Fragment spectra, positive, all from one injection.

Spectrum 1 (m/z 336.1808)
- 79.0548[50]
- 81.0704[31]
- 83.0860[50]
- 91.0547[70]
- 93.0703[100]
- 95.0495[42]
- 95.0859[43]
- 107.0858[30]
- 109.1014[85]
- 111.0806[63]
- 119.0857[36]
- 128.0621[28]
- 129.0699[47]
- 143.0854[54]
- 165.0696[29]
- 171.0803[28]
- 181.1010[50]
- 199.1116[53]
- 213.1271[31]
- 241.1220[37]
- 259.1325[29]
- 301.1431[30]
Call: C18H26NO5+; most likely C18H22O5 as [M+NH4]+. No structure assigned. Retention 4.6 min.
Peaks:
301.1431 = C18H21O4+ (H2O + NH3 lost)
259.1325 = C16H19O3+ (C2H7NO2 lost)
241.1220 = C16H17O2+ (C2H9NO3 lost)
213.1271 = C15H17O+
199.1116 = C14H15O+
181.1010 = C14H13+
171.0803 = C12H11O+
165.0696 = C13H9+
143.0854 = C11H11+
129.0699 = C10H9+
128.0621 = C10H8+•
119.0857 = C9H11+
111.0806 = C7H11O+
109.1014 = C8H13+
107.0858 = C8H11+
95.0859 = C7H11+
95.0495 = C6H7O+
93.0703 = C7H9+
91.0547 = C7H7+
83.0860 = C6H11+
81.0704 = C6H9+
79.0548 = C6H7+

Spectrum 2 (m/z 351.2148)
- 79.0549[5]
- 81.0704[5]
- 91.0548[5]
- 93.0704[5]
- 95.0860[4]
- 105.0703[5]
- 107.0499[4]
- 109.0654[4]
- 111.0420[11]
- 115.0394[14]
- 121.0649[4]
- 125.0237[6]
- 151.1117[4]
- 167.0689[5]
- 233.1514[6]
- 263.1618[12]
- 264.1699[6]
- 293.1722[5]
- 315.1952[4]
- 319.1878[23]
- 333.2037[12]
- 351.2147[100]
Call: Composition C18H32NaO5+; not identified further. Retention 4.5 min.
Peaks:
351.2147 = precursor
333.2037 = C18H30NaO4+ (H2O lost)
319.1878 = C17H28NaO4+ (CH4O lost)
293.1722 = C15H26NaO4+ (C3H6O lost)
263.1618 = C14H24NaO3+ (C4H8O2 lost)
233.1514 = C13H22NaO2+
167.0689 = C7H12NaO3+
151.1117 = C10H15O+
125.0237 = C6H5O3+
121.0649 = C8H9O+
115.0394 = C5H7O3+
111.0420 = C4H8NaO2+
109.0654 = C7H9O+
107.0499 = C7H7O+
105.0703 = C8H9+
95.0860 = C7H11+
93.0704 = C7H9+
91.0548 = C7H7+
81.0704 = C6H9+
79.0549 = C6H7+

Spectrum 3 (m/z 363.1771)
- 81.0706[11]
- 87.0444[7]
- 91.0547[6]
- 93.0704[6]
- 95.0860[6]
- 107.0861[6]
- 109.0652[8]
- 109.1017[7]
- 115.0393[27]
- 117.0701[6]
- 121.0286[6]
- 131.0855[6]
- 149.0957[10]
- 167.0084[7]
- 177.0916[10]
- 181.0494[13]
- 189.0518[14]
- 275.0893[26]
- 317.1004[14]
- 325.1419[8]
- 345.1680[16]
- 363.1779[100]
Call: C18H28NaO6+; most likely C18H28O6 as [M+Na]+. No structure assigned. Retention 4.6 min.
Peaks:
363.1779 = precursor
345.1680 = C18H26NaO5+ (H2O lost)
275.0893 = C13H16NaO5+ (C5H12O lost)
189.0518 = C9H10NaO3+
181.0494 = C9H9O4+
177.0916 = C11H13O2+
149.0957 = C10H13O+
131.0855 = C10H11+
121.0286 = C7H5O2+
117.0701 = C9H9+
115.0393 = C5H7O3+
109.1017 = C8H13+
109.0652 = C7H9O+
107.0861 = C8H11+
95.0860 = C7H11+
93.0704 = C7H9+
91.0547 = C7H7+
87.0444 = C4H7O2+
81.0706 = C6H9+

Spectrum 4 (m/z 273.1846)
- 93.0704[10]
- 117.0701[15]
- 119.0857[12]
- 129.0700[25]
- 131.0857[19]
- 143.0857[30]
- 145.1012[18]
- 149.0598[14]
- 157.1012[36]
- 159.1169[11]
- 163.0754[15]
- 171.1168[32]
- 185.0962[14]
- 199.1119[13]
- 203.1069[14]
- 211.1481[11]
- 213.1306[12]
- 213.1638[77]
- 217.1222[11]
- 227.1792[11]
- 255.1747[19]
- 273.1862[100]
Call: Composition C18H25O2+; not identified further. Retention 4.7 min.
Peaks:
273.1862 = precursor
255.1747 = C18H23O+ (H2O lost)
227.1792 = C17H23+ (CH2O2 lost)
217.1222 = C14H17O2+ (C4H8 lost)
213.1638 = C16H21+ (C2H4O2 lost)
211.1481 = C16H19+ (C2H6O2 lost)
203.1069 = C13H15O2+ (C5H10 lost)
199.1119 = C14H15O+ (C4H10O lost)
185.0962 = C13H13O+ (C5H12O lost)
171.1168 = C13H15+
163.0754 = C10H11O2+
159.1169 = C12H15+
157.1012 = C12H13+
149.0598 = C9H9O2+
145.1012 = C11H13+
143.0857 = C11H11+
131.0857 = C10H11+
129.0700 = C10H9+
119.0857 = C9H11+
117.0701 = C9H9+
93.0704 = C7H9+

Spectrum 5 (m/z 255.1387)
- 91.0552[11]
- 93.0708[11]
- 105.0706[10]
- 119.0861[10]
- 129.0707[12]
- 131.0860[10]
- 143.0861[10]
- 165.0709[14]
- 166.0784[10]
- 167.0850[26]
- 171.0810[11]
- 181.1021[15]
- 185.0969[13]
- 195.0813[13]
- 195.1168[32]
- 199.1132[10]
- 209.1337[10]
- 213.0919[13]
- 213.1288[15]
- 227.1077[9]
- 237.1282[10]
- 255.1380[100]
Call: Composition C17H19O2+; not identified further. Retention 4.5 min.
Peaks:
255.1380 = precursor
237.1282 = C17H17O+ (H2O lost)
227.1077 = C15H15O2+ (C2H4 lost)
213.1288 = C15H17O+ (C2H2O lost)
213.0919 = C14H13O2+ (C3H6 lost)
209.1337 = C16H17+ (CH2O2 lost)
199.1132 = C14H15O+ (C3H4O lost)
195.1168 = C15H15+ (C2H4O2 lost)
195.0813 = C14H11O+ (C3H8O lost)
185.0969 = C13H13O+ (C4H6O lost)
181.1021 = C14H13+ (C3H6O2 lost)
171.0810 = C12H11O+ (C5H8O lost)
167.0850 = C13H11+ (C4H8O2 lost)
166.0784 = C13H10+•
165.0709 = C13H9+ (C4H10O2 lost)
143.0861 = C11H11+
131.0860 = C10H11+
129.0707 = C10H9+
119.0861 = C9H11+
105.0706 = C8H9+
93.0708 = C7H9+
91.0552 = C7H7+

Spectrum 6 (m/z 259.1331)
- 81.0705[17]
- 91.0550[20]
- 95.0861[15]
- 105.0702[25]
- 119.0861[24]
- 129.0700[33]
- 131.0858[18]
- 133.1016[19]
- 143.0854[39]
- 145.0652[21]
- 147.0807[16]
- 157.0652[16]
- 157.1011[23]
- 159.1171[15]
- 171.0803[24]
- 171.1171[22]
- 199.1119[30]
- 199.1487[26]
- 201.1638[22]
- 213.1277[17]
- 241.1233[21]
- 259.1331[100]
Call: Composition C16H19O3+; not identified further. Possibly an in-source product of scan 1. Retention 4.7 min.
Peaks:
259.1331 = precursor
241.1233 = C16H17O2+ (H2O lost)
213.1277 = C15H17O+ (CH2O2 lost)
199.1119 = C14H15O+ (C2H4O2 lost)
171.1171 = C13H15+ (C3H4O3 lost)
171.0803 = C12H11O+ (C4H8O2 lost)
159.1171 = C12H15+
157.1011 = C12H13+
157.0652 = C11H9O+
147.0807 = C10H11O+
145.0652 = C10H9O+
143.0854 = C11H11+
133.1016 = C10H13+
131.0858 = C10H11+
129.0700 = C10H9+
119.0861 = C9H11+
105.0702 = C8H9+
95.0861 = C7H11+
91.0550 = C7H7+
81.0705 = C6H9+

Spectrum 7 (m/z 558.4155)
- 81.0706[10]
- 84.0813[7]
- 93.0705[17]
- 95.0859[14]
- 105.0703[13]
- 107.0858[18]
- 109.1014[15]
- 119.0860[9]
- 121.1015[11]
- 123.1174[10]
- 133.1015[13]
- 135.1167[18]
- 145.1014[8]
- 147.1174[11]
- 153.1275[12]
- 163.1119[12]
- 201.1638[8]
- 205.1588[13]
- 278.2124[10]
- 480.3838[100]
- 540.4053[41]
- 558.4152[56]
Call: C34H56NO5+; most likely C34H55NO5 as [M+H]+. No structure assigned. Retention 4.6 min.
Peaks:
558.4152 = precursor
540.4053 = C34H54NO4+ (H2O lost)
480.3838 = C32H50NO2+ (C2H6O3 lost)
278.2124 = C17H28NO2+
205.1588 = C14H21O+
201.1638 = C15H21+
163.1119 = C11H15O+
153.1275 = C10H17O+
147.1174 = C11H15+
145.1014 = C11H13+
135.1167 = C10H15+
133.1015 = C10H13+
123.1174 = C9H15+
121.1015 = C9H13+
119.0860 = C9H11+
109.1014 = C8H13+
107.0858 = C8H11+
105.0703 = C8H9+
95.0859 = C7H11+
93.0705 = C7H9+
84.0813 = C5H10N+
81.0706 = C6H9+

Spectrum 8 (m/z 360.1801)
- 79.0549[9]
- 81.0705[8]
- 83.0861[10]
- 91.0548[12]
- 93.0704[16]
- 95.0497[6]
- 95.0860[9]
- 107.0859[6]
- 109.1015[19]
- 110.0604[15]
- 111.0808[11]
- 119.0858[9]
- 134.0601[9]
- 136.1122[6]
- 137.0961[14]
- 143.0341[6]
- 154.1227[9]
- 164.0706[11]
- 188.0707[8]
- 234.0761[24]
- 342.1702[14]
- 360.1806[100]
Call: Composition C20H26NO5+; not identified further. Retention 4.7 min.
Peaks:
360.1806 = precursor
342.1702 = C20H24NO4+ (H2O lost)
234.0761 = C12H12NO4+
188.0707 = C11H10NO2+
164.0706 = C9H10NO2+
154.1227 = C9H16NO+
143.0341 = C6H7O4+
137.0961 = C9H13O+
136.1122 = C9H14N+
134.0601 = C8H8NO+
119.0858 = C9H11+
111.0808 = C7H11O+
110.0604 = C6H8NO+
109.1015 = C8H13+
107.0859 = C8H11+
95.0860 = C7H11+
95.0497 = C6H7O+
93.0704 = C7H9+
91.0548 = C7H7+
83.0861 = C6H11+
81.0705 = C6H9+
79.0549 = C6H7+

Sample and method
Species: Stachytarpheta cayennensis
Mass spectrometer: Q Exactive
Extract: methanol-water (4:1)
Method: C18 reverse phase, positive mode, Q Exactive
Material: plant
Latitude and longitude as deposited: 21.64 N, 158.07 W
Study: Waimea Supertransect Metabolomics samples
